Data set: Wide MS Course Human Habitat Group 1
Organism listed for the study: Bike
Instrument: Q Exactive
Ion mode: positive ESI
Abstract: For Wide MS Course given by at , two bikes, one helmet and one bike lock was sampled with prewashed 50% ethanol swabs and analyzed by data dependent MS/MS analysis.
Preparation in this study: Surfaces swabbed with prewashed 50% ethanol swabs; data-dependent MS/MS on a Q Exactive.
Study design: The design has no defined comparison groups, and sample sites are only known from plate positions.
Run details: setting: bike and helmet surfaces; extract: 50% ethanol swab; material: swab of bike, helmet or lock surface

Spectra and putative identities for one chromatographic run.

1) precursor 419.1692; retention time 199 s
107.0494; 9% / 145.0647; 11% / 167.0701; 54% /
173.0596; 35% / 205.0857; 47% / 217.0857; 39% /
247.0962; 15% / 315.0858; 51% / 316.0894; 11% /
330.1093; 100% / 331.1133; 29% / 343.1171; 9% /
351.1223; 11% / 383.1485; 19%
Assigned ions: 315.0858 C17H15O6+, 167.0701 C9H11O3+. [M+H]+ of C22H26O8. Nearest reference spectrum syringaresinol, COc1cc(C2OCC3C(c4cc(OC)c(O)c(OC)c4)OCC23)cc(OC)c1O; the fit is partial, so an isomer is as likely.

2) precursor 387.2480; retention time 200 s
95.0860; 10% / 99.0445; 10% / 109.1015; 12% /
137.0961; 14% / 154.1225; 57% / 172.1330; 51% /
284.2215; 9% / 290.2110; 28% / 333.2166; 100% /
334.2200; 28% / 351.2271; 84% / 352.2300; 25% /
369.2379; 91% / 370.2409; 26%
Ion formula probably C19H35N2O6+.
Candidates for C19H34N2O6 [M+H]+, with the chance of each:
  Bengamide F', CCC(C)C=CC(O)C(O)C(O)C(OC)C(=O)NC1CCCCN(C)C1=O: 0.14
  not listed: 0.86

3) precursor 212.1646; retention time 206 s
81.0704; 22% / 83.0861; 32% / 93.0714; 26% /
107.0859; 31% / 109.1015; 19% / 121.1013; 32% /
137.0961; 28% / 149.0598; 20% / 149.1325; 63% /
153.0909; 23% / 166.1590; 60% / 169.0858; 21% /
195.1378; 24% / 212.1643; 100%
Assigned ions: 166.1590 C11H20N+, 149.1325 C11H17+. The ion is C12H22NO2+.

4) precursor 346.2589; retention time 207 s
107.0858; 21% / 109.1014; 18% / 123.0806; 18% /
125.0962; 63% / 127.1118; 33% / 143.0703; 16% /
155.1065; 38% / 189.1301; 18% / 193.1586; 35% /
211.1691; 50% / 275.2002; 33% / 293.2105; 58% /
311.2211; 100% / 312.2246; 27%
Peaks explained: 311.2211 C18H31O4+, 293.2105 C18H29O3+, 211.1691 C13H23O2+, 125.0962 C8H13O+. Likely formula C18H32O5 ([M+NH4]+, ion C18H36NO5+).

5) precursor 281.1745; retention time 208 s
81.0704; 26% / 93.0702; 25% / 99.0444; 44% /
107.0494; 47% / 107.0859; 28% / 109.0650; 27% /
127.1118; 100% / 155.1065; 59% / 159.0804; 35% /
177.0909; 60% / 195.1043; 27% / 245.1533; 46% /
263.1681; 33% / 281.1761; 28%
Fragment formulas: 245.1533 C16H21O2+, 177.0909 C11H13O2+, 155.1065 C9H15O2+, 127.1118 C8H15O+, 107.0494 C7H7O+, 99.0444 C5H7O2+. Likely formula C16H24O4 ([M+H]+, ion C16H25O4+).

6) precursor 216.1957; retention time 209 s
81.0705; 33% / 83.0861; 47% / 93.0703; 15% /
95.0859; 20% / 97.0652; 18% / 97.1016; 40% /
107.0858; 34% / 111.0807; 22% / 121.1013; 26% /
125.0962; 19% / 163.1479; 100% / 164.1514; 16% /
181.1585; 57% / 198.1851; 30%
Fragments: 181.1585 C12H21O+, 163.1479 C12H19+, 107.0858 C8H11+, 97.1016 C7H13+, 83.0861 C6H11+, 81.0705 C6H9+. The ion is C12H26NO2+.

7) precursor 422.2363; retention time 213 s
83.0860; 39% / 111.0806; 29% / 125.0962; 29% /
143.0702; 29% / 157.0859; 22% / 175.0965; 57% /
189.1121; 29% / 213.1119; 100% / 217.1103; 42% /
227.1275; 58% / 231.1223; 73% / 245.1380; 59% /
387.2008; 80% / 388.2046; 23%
Peaks explained: 387.2008 C19H31O8+, 245.1380 C12H21O5+, 231.1223 C11H19O5+, 227.1275 C12H19O4+, 213.1119 C11H17O4+, 175.0965 C8H15O4+. The ion is C19H36NO9+.

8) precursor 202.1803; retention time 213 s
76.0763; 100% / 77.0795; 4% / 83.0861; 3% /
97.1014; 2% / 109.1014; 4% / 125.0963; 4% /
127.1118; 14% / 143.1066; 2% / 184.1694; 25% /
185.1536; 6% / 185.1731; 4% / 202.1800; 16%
Fragment formulas: 184.1694 C11H22NO+, 127.1118 C8H15O+, 76.0763 C3H10NO+. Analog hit: Lauric isopropanolamide | CCCCCCCCCCCC(=O)NCC(C)O | [M+H]+ | delta -56.0626 | -C4H8. So [M+H]+ of C11H23NO2. Probably C4H8 fewer (shorter chain); the site is not known. The scaffold is a hypothesis.

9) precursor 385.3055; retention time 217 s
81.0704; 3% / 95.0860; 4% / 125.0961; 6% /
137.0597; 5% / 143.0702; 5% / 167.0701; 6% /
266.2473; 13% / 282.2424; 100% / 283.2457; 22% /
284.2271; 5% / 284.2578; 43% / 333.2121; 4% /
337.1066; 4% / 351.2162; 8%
Fragment formulas: 284.2578 C17H34NO2+, 282.2424 C17H32NO2+. The ion is C21H41N2O4+.

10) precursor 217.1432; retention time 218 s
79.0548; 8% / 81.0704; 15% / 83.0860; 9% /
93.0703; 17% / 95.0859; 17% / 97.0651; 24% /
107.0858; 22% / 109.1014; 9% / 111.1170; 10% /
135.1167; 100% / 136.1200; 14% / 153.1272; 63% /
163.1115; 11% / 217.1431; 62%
Main product ions: 153.1272 C10H17O+, 135.1167 C10H15+. The ion is C11H21O4+.

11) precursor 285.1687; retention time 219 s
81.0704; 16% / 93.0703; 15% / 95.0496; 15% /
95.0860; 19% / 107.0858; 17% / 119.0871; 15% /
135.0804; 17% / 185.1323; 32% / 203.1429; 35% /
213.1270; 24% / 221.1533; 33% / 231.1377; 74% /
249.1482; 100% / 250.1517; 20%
Likely formula C15H24O5 ([M+H]+, ion C15H25O5+).

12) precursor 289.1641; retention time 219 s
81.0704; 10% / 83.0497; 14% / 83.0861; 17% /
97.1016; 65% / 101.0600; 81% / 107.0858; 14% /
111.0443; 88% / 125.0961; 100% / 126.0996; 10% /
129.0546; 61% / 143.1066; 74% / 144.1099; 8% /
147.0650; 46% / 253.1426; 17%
Fragment formulas: 143.1066 C8H15O2+, 129.0546 C6H9O3+, 125.0961 C8H13O+, 111.0443 C6H7O2+, 101.0600 C5H9O2+, 97.1016 C7H13+. The ion is C14H25O6+.

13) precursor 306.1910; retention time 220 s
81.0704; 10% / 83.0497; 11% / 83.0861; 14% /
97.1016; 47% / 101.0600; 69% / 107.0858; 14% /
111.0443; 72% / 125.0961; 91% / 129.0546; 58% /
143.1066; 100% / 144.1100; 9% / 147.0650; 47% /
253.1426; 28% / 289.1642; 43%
Peaks explained: 143.1066 C8H15O2+, 125.0961 C8H13O+, 111.0443 C6H7O2+. The ion is C14H28NO6+.

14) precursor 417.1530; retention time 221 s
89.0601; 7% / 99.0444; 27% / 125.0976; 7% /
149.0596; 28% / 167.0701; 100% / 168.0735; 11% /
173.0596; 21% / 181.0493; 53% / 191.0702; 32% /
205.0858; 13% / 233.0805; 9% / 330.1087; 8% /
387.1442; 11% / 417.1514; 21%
Main product ions: 191.0702 C11H11O3+, 181.0493 C9H9O4+, 173.0596 C11H9O2+, 167.0701 C9H11O3+, 149.0596 C9H9O2+, 99.0444 C5H7O2+. The ion is C22H25O8+.

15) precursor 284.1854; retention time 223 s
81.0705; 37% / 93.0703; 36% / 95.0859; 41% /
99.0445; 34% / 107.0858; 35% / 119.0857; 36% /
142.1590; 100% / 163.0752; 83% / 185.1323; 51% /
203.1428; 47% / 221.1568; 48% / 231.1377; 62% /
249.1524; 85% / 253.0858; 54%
Main product ions: 231.1377 C15H19O2+, 203.1428 C14H19O+, 185.1323 C14H17+. The ion is C15H26NO4+.

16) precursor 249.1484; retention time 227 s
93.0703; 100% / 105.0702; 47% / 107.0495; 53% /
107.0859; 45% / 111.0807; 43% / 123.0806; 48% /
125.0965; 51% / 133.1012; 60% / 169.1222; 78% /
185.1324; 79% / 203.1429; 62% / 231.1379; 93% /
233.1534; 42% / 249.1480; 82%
Fragments: 231.1379 C15H19O2+, 185.1324 C14H17+, 169.1222 C10H17O2+, 93.0703 C7H9+. The ion is C15H21O3+.

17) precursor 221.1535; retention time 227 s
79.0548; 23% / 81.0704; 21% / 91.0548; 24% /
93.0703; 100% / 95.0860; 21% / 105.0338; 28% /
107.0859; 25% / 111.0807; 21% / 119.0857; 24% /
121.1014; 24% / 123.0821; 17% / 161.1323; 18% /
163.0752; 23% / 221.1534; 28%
The ion is C14H21O2+.

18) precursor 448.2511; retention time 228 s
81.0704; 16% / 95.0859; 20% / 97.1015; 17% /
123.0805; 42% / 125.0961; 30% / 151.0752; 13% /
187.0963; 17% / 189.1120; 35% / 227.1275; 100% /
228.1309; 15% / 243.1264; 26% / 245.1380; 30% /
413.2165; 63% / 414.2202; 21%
Assigned ions: 413.2165 C21H33O8+, 245.1380 C12H21O5+, 227.1275 C12H19O4+, 189.1120 C9H17O4+, 125.0961 C8H13O+, 123.0805 C8H11O+. The ion is C21H38NO9+.

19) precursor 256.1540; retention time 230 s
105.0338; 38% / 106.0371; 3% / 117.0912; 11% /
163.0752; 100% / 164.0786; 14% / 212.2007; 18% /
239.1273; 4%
Main product ions: 239.1273 C13H19O4+, 163.0752 C10H11O2+, 117.0912 C6H13O2+, 105.0338 C7H5O+. Likely formula C13H18O4 ([M+NH4]+, ion C13H22NO4+). Likely class: Benzene and substituted derivatives.
Candidates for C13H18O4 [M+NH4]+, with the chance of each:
  1-(2-hydroxypropoxy)propan-2-yl benzoate, CC(O)COCC(C)OC(=O)c1ccccc1: 0.28
  1-(1-hydroxypropan-2-yloxy)propan-2-yl benzoate, CC(CO)OCC(C)OC(=O)c1ccccc1: 0.09
  2-(2-hydroxypropoxy)propyl benzoate, CC(O)COC(C)COC(=O)c1ccccc1: 0.07
  2-(1-hydroxypropan-2-yloxy)propyl benzoate, CC(CO)OC(C)COC(=O)c1ccccc1: 0.03
  not listed: 0.53

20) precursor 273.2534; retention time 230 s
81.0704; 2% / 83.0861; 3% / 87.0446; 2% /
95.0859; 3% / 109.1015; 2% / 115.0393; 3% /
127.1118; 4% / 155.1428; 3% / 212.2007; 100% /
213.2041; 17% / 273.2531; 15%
The ion is C15H33N2O2+.

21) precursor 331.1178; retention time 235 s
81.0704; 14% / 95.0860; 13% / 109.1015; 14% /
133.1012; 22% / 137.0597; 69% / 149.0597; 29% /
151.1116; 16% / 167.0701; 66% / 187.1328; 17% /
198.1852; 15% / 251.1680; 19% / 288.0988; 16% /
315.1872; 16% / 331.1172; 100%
Fragment formulas: 167.0701 C9H11O3+, 149.0597 C9H9O2+, 137.0597 C8H9O2+. The ion is C18H19O6+.

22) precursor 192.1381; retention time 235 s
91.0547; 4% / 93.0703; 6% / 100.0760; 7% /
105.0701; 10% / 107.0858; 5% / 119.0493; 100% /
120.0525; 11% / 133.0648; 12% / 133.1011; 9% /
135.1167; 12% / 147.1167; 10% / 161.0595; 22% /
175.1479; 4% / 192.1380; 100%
Main product ions: 147.1167 C11H15+, 135.1167 C10H15+, 133.0648 C9H9O+, 119.0493 C8H7O+. The ion is C12H18NO+.

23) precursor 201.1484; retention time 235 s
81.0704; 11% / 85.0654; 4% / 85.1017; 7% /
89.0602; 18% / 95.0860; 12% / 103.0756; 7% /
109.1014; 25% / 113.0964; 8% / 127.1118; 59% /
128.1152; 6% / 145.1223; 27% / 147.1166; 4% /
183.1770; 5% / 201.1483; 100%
Assigned ions: 145.1223 C8H17O2+, 127.1118 C8H15O+. The ion is C11H21O3+.

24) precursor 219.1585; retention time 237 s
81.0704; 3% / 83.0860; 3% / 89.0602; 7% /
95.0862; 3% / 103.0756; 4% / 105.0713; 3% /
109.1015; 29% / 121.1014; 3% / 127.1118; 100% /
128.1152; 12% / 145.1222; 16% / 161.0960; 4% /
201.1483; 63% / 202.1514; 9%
Fragment formulas: 201.1483 C11H21O3+, 145.1222 C8H17O2+, 127.1118 C8H15O+, 109.1015 C8H13+, 89.0602 C4H9O2+. Likely formula C11H22O4 ([M+H]+, ion C11H23O4+).

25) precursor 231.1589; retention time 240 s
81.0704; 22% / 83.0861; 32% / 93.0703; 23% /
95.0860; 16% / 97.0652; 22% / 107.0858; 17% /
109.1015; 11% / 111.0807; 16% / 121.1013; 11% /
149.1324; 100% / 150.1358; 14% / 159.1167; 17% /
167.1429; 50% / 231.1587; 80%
Fragments: 167.1429 C11H19O+, 149.1324 C11H17+, 93.0703 C7H9+, 83.0861 C6H11+. Neutral formula C12H22O4 ([M+H]+); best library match Dodecanedioic acid, SMILES O=C(O)CCCCCCCCCCC(=O)O. In shorthand, FA 12:1;O2. Chain, branch and double-bond positions are not determined.

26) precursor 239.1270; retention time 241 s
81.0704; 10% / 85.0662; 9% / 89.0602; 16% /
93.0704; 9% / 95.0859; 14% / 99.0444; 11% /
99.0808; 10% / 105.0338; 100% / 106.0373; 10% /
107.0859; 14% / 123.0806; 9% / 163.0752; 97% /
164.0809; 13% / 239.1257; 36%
Fragment formulas: 163.0752 C10H11O2+, 105.0338 C7H5O+, 89.0602 C4H9O2+. Likely formula C13H18O4 ([M+H]+, ion C13H19O4+).

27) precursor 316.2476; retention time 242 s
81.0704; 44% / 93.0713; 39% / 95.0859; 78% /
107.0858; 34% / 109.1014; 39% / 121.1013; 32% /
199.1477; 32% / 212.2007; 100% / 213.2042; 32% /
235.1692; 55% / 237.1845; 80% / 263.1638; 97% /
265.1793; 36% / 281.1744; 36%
Fragment formulas: 237.1845 C15H25O2+, 212.2007 C13H26NO+. The ion is C17H34NO4+.

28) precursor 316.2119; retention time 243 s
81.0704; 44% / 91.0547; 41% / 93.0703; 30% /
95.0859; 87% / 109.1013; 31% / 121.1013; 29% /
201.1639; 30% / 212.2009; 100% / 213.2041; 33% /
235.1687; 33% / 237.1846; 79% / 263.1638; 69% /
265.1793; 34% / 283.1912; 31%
Assigned ions: 263.1638 C16H23O3+, 237.1846 C15H25O2+, 212.2009 C13H26NO+, 95.0859 C7H11+, 91.0547 C7H7+, 81.0704 C6H9+. The ion is C16H30NO5+.

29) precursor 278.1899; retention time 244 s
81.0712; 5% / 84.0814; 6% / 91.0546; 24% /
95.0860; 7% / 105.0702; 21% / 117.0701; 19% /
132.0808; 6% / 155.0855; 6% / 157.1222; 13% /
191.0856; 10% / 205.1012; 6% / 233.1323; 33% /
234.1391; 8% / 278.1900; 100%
Peaks explained: 233.1323 C18H17+, 117.0701 C9H9+, 105.0702 C8H9+, 91.0546 C7H7+. The ion is C20H24N+.

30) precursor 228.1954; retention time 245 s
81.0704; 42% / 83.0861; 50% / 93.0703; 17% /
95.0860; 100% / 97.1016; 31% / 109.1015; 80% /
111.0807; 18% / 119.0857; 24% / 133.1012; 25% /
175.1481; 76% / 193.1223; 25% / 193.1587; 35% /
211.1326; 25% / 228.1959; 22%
Peaks explained: 109.1015 C8H13+, 95.0860 C7H11+. The ion is C13H26NO2+.

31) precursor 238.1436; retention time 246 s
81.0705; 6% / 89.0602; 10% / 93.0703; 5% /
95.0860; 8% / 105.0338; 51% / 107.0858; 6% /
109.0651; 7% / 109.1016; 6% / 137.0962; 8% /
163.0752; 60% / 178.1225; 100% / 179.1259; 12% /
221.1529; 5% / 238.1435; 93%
Main product ions: 178.1225 C11H16NO+, 163.0752 C10H11O2+, 105.0338 C7H5O+. The ion is C13H20NO3+.

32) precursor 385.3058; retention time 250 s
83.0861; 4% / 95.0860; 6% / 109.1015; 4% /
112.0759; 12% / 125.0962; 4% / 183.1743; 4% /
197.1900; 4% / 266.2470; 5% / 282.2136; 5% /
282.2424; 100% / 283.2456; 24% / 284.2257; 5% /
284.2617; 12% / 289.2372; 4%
Fragment formulas: 282.2424 C17H32NO2+, 197.1900 C13H25O+, 125.0962 C8H13O+, 112.0759 C6H10NO+, 109.1015 C8H13+, 95.0860 C7H11+. The ion is C21H41N2O4+.

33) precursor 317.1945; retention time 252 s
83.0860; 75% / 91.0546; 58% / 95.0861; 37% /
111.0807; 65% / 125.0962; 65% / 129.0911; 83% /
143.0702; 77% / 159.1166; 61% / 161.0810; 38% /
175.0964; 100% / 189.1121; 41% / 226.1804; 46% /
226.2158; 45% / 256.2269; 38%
Assigned ions: 175.0964 C8H15O4+, 143.0702 C7H11O3+, 129.0911 C7H13O2+, 83.0860 C6H11+. Likely formula C16H28O6 ([M+H]+, ion C16H29O6+).
